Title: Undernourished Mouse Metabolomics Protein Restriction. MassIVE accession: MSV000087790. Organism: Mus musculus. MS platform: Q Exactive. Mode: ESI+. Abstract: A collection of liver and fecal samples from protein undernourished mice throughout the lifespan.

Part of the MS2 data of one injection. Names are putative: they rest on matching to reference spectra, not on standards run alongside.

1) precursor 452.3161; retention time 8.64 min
{"mzs": [67.054, 69.070, 79.054, 81.070, 91.054, 93.070, 95.086, 103.054, 105.070, 107.086, 117.070, 119.086, 120.081, 121.101, 131.086, 133.101, 166.086, 203.180, 269.226, 287.237], "intensities": [0.08, 0.03, 0.08, 0.07, 0.14, 0.08, 0.05, 0.06, 0.09, 0.03, 0.03, 0.08, 1.00, 0.03, 0.04, 0.05, 0.34, 0.05, 0.03, 0.06], "label": ["C5H7+", "", "C6H7+", "C6H9+", "C7H7+", "C7H9+", "C7H11+", "C8H7+", "C8H9+", "", "", "C9H11+", "C8H10N+", "", "", "C10H13+", "C9H12NO2+", "C15H23+", "", "C20H31O+ (C9H11NO2 lost)"]}
Annotation: Ion C29H42NO3+, likely [M+H]+ of C29H41NO3; structure open.

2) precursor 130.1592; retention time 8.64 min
{"mzs": [57.070, 74.024, 74.096, 77.999, 84.045, 84.081, 86.096, 87.004, 88.112, 113.964, 130.159], "intensities": [0.08, 0.05, 0.08, 0.04, 0.02, 0.04, 0.02, 0.18, 0.52, 0.03, 1.00], "label": ["C4H9+ (C4H11N lost)", "", "C4H12N+ (C4H8 lost)", "", "", "", "C5H12N+ (C3H8 lost)", "", "C5H14N+ (C3H6 lost)", "", "C8H20N+ (precursor)"]}
Annotation: Ion formula C8H20N+; adduct and structure open.

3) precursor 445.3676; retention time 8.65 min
{"mzs": [55.055, 57.070, 67.054, 69.070, 81.070, 83.086, 95.086, 109.101, 119.086, 123.080, 135.081, 137.096, 149.096, 151.075, 165.091, 177.091, 189.091, 191.106, 203.107, 205.122, 371.293, 427.359], "intensities": [0.05, 0.04, 0.05, 0.11, 0.11, 0.06, 0.07, 0.06, 0.04, 0.04, 0.04, 0.11, 0.12, 0.18, 1.00, 0.10, 0.04, 0.16, 0.06, 0.23, 0.06, 0.14], "label": ["C4H7+", "C4H9+", "C5H7+", "C5H9+", "C6H9+", "C6H11+", "C7H11+", "C8H13+", "", "C8H11O+", "", "C9H13O+", "C10H13O+", "C9H11O2+", "C10H13O2+", "C11H13O2+", "C12H13O2+", "C12H15O2+", "C13H15O2+", "C13H17O2+", "C25H39O2+ (C4H10O lost)", ""]}
Annotation: Ion formula C29H49O3+; adduct and structure open.
Chance of each structure for C29H48O3 [M+H]+: 9% Cc1c(C)c2c(c(C)c1O)CC(=O)C(C)(CCCC(C)CCCC(C)CCCC(C)C)O2; 7% Cc1c(C)c2c(c(C)c1O)CCC(C)(CCCC(C)CCCC(C)CCCC1(C)CO1)O2 (in silico); 3% Cc1c(C)c2c(c(C)c1O)CCC(C)(CCCC(C)CCCC(C)CCC1OC1(C)C)O2 (in silico); 81% something else

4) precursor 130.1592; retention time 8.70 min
{"mzs": [57.070, 74.024, 74.096, 77.999, 84.081, 86.096, 87.004, 88.112, 113.963, 130.159], "intensities": [0.08, 0.04, 0.09, 0.03, 0.03, 0.02, 0.13, 0.49, 0.04, 1.00], "label": ["C4H9+ (C4H11N lost)", "", "C4H12N+ (C4H8 lost)", "", "", "", "", "C5H14N+ (C3H6 lost)", "", "C8H20N+ (precursor)"]}
Annotation: Ion formula C8H20N+; adduct and structure open. Likely class: Organonitrogen compounds.

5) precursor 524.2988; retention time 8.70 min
{"mzs": [55.055, 57.070, 60.045, 67.054, 69.070, 79.054, 81.070, 83.085, 86.096, 88.039, 93.070, 95.086, 97.101, 98.984, 104.107, 106.050, 109.101, 155.011, 184.073, 265.253, 339.289, 419.253], "intensities": [0.21, 0.08, 0.10, 0.16, 0.31, 0.09, 0.18, 0.23, 0.13, 0.85, 0.09, 0.21, 0.12, 0.40, 0.20, 0.35, 0.11, 0.34, 0.24, 0.16, 1.00, 0.11], "label": ["C4H7+", "C4H9+", "C2H6NO+", "C5H7+", "C5H9+", "C6H7+", "C6H9+", "C6H11+", "C5H12N+", "C3H6NO2+", "C7H9+", "C7H11+", "C7H13+", "H4O4P+", "C5H14NO+", "C3H8NO3+", "C8H13+", "C3H8O5P+", "C5H15NO4P+", "C18H33O+", "C21H39O3+ (C3H8NO6P lost)", ""]}
Annotation: [M+H]+ of LPS 18:1, C24H46NO9P.

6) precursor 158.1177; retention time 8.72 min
{"mzs": [56.050, 69.070, 70.065, 86.096, 102.055, 102.091, 112.112, 130.123, 158.118], "intensities": [0.47, 0.21, 0.08, 0.44, 0.23, 0.03, 1.00, 0.09, 0.16], "label": ["C3H6N+ (C5H10O2 lost)", "C5H9+ (C3H7NO2 lost)", "C4H8N+ (C4H8O2 lost)", "C5H12N+ (C3H4O2 lost)", "C4H8NO2+ (C4H8 lost)", "", "C7H14N+ (CH2O2 lost)", "C7H16NO+ (CO lost)", "C8H16NO2+ (precursor)"]}
Annotation: Ion C8H16NO2+, likely [M+H]+ of C8H15NO2; structure open.
Chance of each structure for C8H15NO2 [M+H]+: 13% 2-(ethenylamino)-4-methylpentanoic acid, C=CNC(CC(C)C)C(=O)O; 4% 2-methyl-4-(2-methylpropyl)-1,3-oxazolidin-5-one, CC(C)CC1NC(C)OC1=O; 83% something else

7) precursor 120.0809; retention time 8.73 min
{"mzs": [52.018, 56.050, 74.060, 79.029, 80.037, 81.044, 91.054, 93.045, 93.070, 95.049, 103.054, 120.081], "intensities": [0.07, 0.02, 0.02, 0.09, 0.12, 0.01, 0.02, 0.03, 0.10, 0.01, 0.34, 1.00], "label": ["C3H2N+ (C5H8 lost)", "C3H6N+ (C5H4 lost)", "", "", "", "", "C7H7+ (CH3N lost)", "", "C7H9+ (HCN lost)", "", "C8H7+ (NH3 lost)", "C8H10N+ (precursor)"]}
Annotation: Ion formula C8H10N+; adduct and structure open.

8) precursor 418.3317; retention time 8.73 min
{"mzs": [67.054, 69.070, 79.054, 81.070, 86.096, 91.054, 93.070, 95.086, 105.070, 107.086, 119.085, 121.101, 129.070, 131.086, 132.102, 133.101, 135.117, 171.117, 203.179, 269.226, 287.237, 418.331], "intensities": [0.10, 0.06, 0.10, 0.10, 1.00, 0.17, 0.11, 0.11, 0.13, 0.06, 0.12, 0.07, 0.04, 0.06, 0.49, 0.08, 0.04, 0.05, 0.10, 0.07, 0.13, 0.08], "label": ["C5H7+", "C5H9+", "C6H7+", "C6H9+", "C5H12N+", "C7H7+", "C7H9+", "C7H11+", "C8H9+", "C8H11+", "C9H11+", "C9H13+", "C10H9+", "C10H11+", "C6H14NO2+", "C10H13+", "C10H15+", "C13H15+", "C15H23+", "C20H29+ (C6H15NO3 lost)", "C20H31O+ (C6H13NO2 lost)", "C26H44NO3+ (precursor)"]}
Annotation: Ion C26H44NO3+, likely [M+H]+ of C26H43NO3; structure open.

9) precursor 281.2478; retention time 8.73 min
{"mzs": [55.055, 57.070, 67.054, 69.070, 71.086, 81.070, 83.085, 91.054, 93.070, 95.086, 97.101, 105.070, 107.086, 109.101, 111.117, 119.086, 121.101, 133.101, 147.117, 161.133, 245.226, 263.237], "intensities": [0.75, 0.30, 0.38, 1.00, 0.14, 0.62, 0.76, 0.17, 0.21, 0.52, 0.57, 0.22, 0.19, 0.36, 0.29, 0.19, 0.16, 0.23, 0.19, 0.16, 0.44, 0.34], "label": ["C4H7+", "C4H9+", "C5H7+", "C5H9+", "C5H11+", "C6H9+", "C6H11+ (C12H22O2 lost)", "C7H7+ (C11H26O2 lost)", "C7H9+ (C11H24O2 lost)", "C7H11+ (C11H22O2 lost)", "C7H13+ (C11H20O2 lost)", "C8H9+ (C10H24O2 lost)", "C8H11+ (C10H22O2 lost)", "C8H13+ (C10H20O2 lost)", "C8H15+ (C10H18O2 lost)", "C9H11+ (C9H22O2 lost)", "C9H13+ (C9H20O2 lost)", "C10H13+ (C8H20O2 lost)", "C11H15+ (C7H18O2 lost)", "", "C18H29+ (2 H2O lost)", "C18H31O+ (H2O lost)"]}
Annotation: Ion formula C18H33O2+; adduct and structure open.

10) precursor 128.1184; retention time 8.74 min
{"mzs": [59.061, 70.065, 82.065, 85.076, 111.092, 128.118], "intensities": [0.06, 0.39, 0.04, 0.29, 1.00, 0.14], "label": ["C2H7N2+ (C4H7N lost)", "C4H8N+ (C2H6N2 lost)", "", "C4H9N2+ (C2H5N lost)", "C6H11N2+ (NH3 lost)", "C6H14N3+ (precursor)"]}
Annotation: Ion C6H14N3+, likely [M+H]+ of C6H13N3; structure open.
Chance of each structure for C6H13N3 [M+H]+: 23% 2-(2-methyl-4,5-dihydroimidazol-1-yl)ethanamine, CC1=NCCN1CCN; 6% (2-methyl-1,4,5,6-tetrahydropyrimidin-6-yl)methanamine, CC1=NCCC(CN)N1; 4% 2,6-dimethyl-1,4,5,6-tetrahydropyrimidin-4-amine, CC1=NC(N)CC(C)N1; 67% something else

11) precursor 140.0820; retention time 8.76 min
{"mzs": [56.050, 57.045, 58.029, 58.065, 68.050, 70.065, 71.060, 81.045, 83.060, 95.061, 97.076, 98.071, 99.055, 116.972, 122.071, 123.092, 140.082], "intensities": [0.05, 0.08, 0.27, 0.14, 0.04, 0.04, 0.12, 0.07, 0.06, 0.08, 0.04, 1.00, 0.15, 0.07, 0.38, 0.05, 0.31], "label": ["C3H6N+ (C3H4N2O lost)", "C2H5N2+ (C4H5NO lost)", "C2H4NO+ (C4H6N2 lost)", "C3H8N+ (C3H2N2O lost)", "C4H6N+ (C2H4N2O lost)", "", "C3H7N2+ (C3H3NO lost)", "C4H5N2+ (C2H5NO lost)", "C4H7N2+ (C2H3NO lost)", "C5H7N2+ (CH3NO lost)", "C5H9N2+ (HNCO lost)", "C4H8N3+ (C2H2O lost)", "C4H7N2O+ (C2H3N lost)", "", "C6H8N3+ (H2O lost)", "", "C6H10N3O+ (precursor)"]}
Annotation: Ion C6H10N3O+, likely [M+H]+ of C6H9N3O; structure open.

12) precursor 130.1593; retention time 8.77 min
{"mzs": [57.070, 72.081, 74.024, 74.096, 77.999, 84.044, 84.081, 86.096, 87.004, 88.112, 113.964, 130.159], "intensities": [0.09, 0.03, 0.06, 0.08, 0.04, 0.02, 0.05, 0.02, 0.20, 0.48, 0.03, 1.00], "label": ["C4H9+ (C4H11N lost)", "C4H10N+ (C4H10 lost)", "", "C4H12N+ (C4H8 lost)", "", "", "", "C5H12N+ (C3H8 lost)", "", "C5H14N+ (C3H6 lost)", "", "C8H20N+ (precursor)"]}
Annotation: Ion formula C8H20N+; adduct and structure open.

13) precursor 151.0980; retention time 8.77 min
{"mzs": [68.049, 69.045, 81.045, 82.065, 83.060, 93.045, 96.055, 109.076, 110.071, 111.079, 122.071, 124.087, 134.071, 151.098], "intensities": [0.06, 0.11, 0.04, 0.04, 0.08, 0.07, 0.04, 0.08, 0.44, 1.00, 0.05, 0.12, 0.10, 0.71], "label": ["C4H6N+ (C3H5N3 lost)", "C3H5N2+ (C4H6N2 lost)", "", "", "C4H7N2+ (C3H4N2 lost)", "C5H5N2+ (C2H6N2 lost)", "C4H6N3+ (C3H5N lost)", "C6H9N2+ (CH2N2 lost)", "C5H8N3+ (C2H3N lost)", "", "C6H8N3+ (CH3N lost)", "C6H10N3+ (HCN lost)", "C7H8N3+ (NH3 lost)", "C7H11N4+ (precursor)"]}
Annotation: Ion formula C7H11N4+; adduct and structure open.

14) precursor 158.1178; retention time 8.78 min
{"mzs": [56.050, 69.070, 70.065, 86.096, 87.055, 102.055, 102.091, 112.112, 130.123, 158.118], "intensities": [0.41, 0.18, 0.09, 0.42, 0.10, 0.25, 0.03, 1.00, 0.08, 0.17], "label": ["C3H6N+ (C5H10O2 lost)", "C5H9+ (C3H7NO2 lost)", "C4H8N+ (C4H8O2 lost)", "C5H12N+ (C3H4O2 lost)", "", "C4H8NO2+ (C4H8 lost)", "", "C7H14N+ (CH2O2 lost)", "C7H16NO+ (CO lost)", "C8H16NO2+ (precursor)"]}
Annotation: Ion C8H16NO2+, likely [M+H]+ of C8H15NO2; structure open.
Chance of each structure for C8H15NO2 [M+H]+: 13% 2-(ethenylamino)-4-methylpentanoic acid, C=CNC(CC(C)C)C(=O)O; 4% 2-methyl-4-(2-methylpropyl)-1,3-oxazolidin-5-one, CC(C)CC1NC(C)OC1=O; 83% something else

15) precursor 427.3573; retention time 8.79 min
{"mzs": [55.054, 57.070, 67.054, 69.070, 81.070, 83.085, 95.085, 97.101, 107.085, 109.101, 111.117, 119.085, 137.096, 149.096, 163.112, 165.091, 175.112, 177.091, 191.107, 203.107, 205.122, 427.357], "intensities": [0.11, 0.06, 0.05, 0.39, 0.09, 0.13, 0.07, 0.06, 0.03, 0.06, 0.04, 0.03, 0.09, 0.10, 0.06, 1.00, 0.04, 0.07, 0.07, 0.05, 0.10, 0.12], "label": ["C4H7+", "C4H9+", "C5H7+", "C5H9+", "C6H9+", "C6H11+", "C7H11+", "C7H13+", "", "C8H13+", "", "", "C9H13O+", "C10H13O+", "C11H15O+", "C10H13O2+", "", "C11H13O2+", "C12H15O2+", "C13H15O2+", "C13H17O2+", "C29H47O2+ (precursor)"]}
Annotation: Ion formula C29H47O2+; adduct and structure open.

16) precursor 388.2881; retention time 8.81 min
{"mzs": [56.050, 57.070, 61.011, 67.054, 71.086, 81.070, 83.085, 85.101, 87.026, 95.085, 102.055, 104.053, 133.032, 150.058, 294.279, 340.284], "intensities": [0.56, 0.14, 0.25, 0.04, 0.09, 0.04, 0.03, 0.05, 0.04, 0.06, 0.08, 0.92, 0.53, 1.00, 0.03, 0.14], "label": ["C3H6N+", "C4H9+", "C2H5S+", "C5H7+", "C5H11+", "C6H9+", "C6H11+", "C6H13+", "C4H7S+", "C7H11+", "C4H8NO2+", "C4H10NS+", "C5H9O2S+", "C5H12NO2S+", "C19H36NO+ (C2H6O2S lost)", "C20H38NO3+ (CH4S lost)"]}
Annotation: Met-C16:0, C21H41NO3S, [M+H]+, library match (level 2). SMILES CCCCCCCCCCCCCCCC(=O)NC(CCSC)C(=O)O Branching and double-bond position are not determined by this spectrum.

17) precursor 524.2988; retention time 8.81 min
{"mzs": [55.054, 57.034, 57.070, 60.045, 67.054, 69.070, 81.070, 83.085, 86.096, 88.039, 93.070, 95.086, 97.101, 98.984, 104.107, 106.050, 109.101, 155.010, 184.073, 265.252, 339.289, 419.256], "intensities": [0.21, 0.12, 0.12, 0.12, 0.16, 0.31, 0.20, 0.26, 0.23, 0.77, 0.12, 0.24, 0.12, 0.40, 0.64, 0.31, 0.12, 0.33, 0.40, 0.13, 1.00, 0.12], "label": ["C4H7+", "C3H5O+", "C4H9+", "C2H6NO+", "C5H7+", "C5H9+", "C6H9+", "C6H11+", "C5H12N+", "C3H6NO2+", "C7H9+", "C7H11+", "C7H13+", "H4O4P+", "C5H14NO+", "C3H8NO3+", "C8H13+", "C3H8O5P+", "C5H15NO4P+", "C18H33O+", "C21H39O3+ (C3H8NO6P lost)", "C21H40O6P+ (C3H7NO3 lost)"]}
Annotation: [M+H]+ of LPS 18:1, C24H46NO9P.

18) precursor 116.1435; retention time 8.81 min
{"mzs": [70.065, 72.081, 74.096, 98.096, 116.143], "intensities": [0.11, 0.05, 0.45, 0.04, 1.00], "label": ["", "C4H10N+ (C3H8 lost)", "C4H12N+ (C3H6 lost)", "", "C7H18N+ (precursor)"]}
Annotation: Ion C7H18N+, likely [M+H]+ of C7H17N; structure open.
Chance of each structure for C7H17N [M+H]+: 10% N,N-diethylpropan-2-amine, CCN(CC)C(C)C; 6% CCCN(CC)CC; 84% something else

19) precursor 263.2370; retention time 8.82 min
{"mzs": [55.054, 57.070, 67.054, 69.070, 79.054, 81.070, 83.085, 91.054, 93.070, 95.086, 105.070, 107.085, 109.101, 119.086, 121.101, 123.117, 133.101, 147.117, 161.133, 163.148, 245.227, 263.237], "intensities": [0.12, 0.18, 0.81, 0.21, 0.23, 1.00, 0.20, 0.15, 0.26, 0.87, 0.16, 0.16, 0.50, 0.15, 0.18, 0.18, 0.17, 0.16, 0.18, 0.14, 0.46, 0.81], "label": ["C4H7+", "C4H9+", "C5H7+ (C13H24O lost)", "C5H9+ (C13H22O lost)", "C6H7+ (C12H24O lost)", "C6H9+ (C12H22O lost)", "C6H11+ (C12H20O lost)", "C7H7+ (C11H24O lost)", "C7H9+ (C11H22O lost)", "C7H11+ (C11H20O lost)", "C8H9+ (C10H22O lost)", "C8H11+ (C10H20O lost)", "C8H13+ (C10H18O lost)", "C9H11+ (C9H20O lost)", "C9H13+ (C9H18O lost)", "C9H15+ (C9H16O lost)", "C10H13+ (C8H18O lost)", "C11H15+ (C7H16O lost)", "C12H17+ (C6H14O lost)", "C12H19+ (C6H12O lost)", "C18H29+ (H2O lost)", "C18H31O+ (precursor)"]}
Annotation: Ion formula C18H31O+; adduct and structure open.

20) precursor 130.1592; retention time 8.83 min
{"mzs": [57.070, 72.081, 74.024, 74.096, 77.999, 84.081, 86.096, 87.004, 88.112, 113.964, 130.159], "intensities": [0.08, 0.05, 0.06, 0.08, 0.03, 0.03, 0.02, 0.15, 0.47, 0.03, 1.00], "label": ["C4H9+ (C4H11N lost)", "C4H10N+ (C4H10 lost)", "", "C4H12N+ (C4H8 lost)", "", "", "C5H12N+ (C3H8 lost)", "", "C5H14N+ (C3H6 lost)", "", "C8H20N+ (precursor)"]}
Annotation: Ion formula C8H20N+; adduct and structure open.
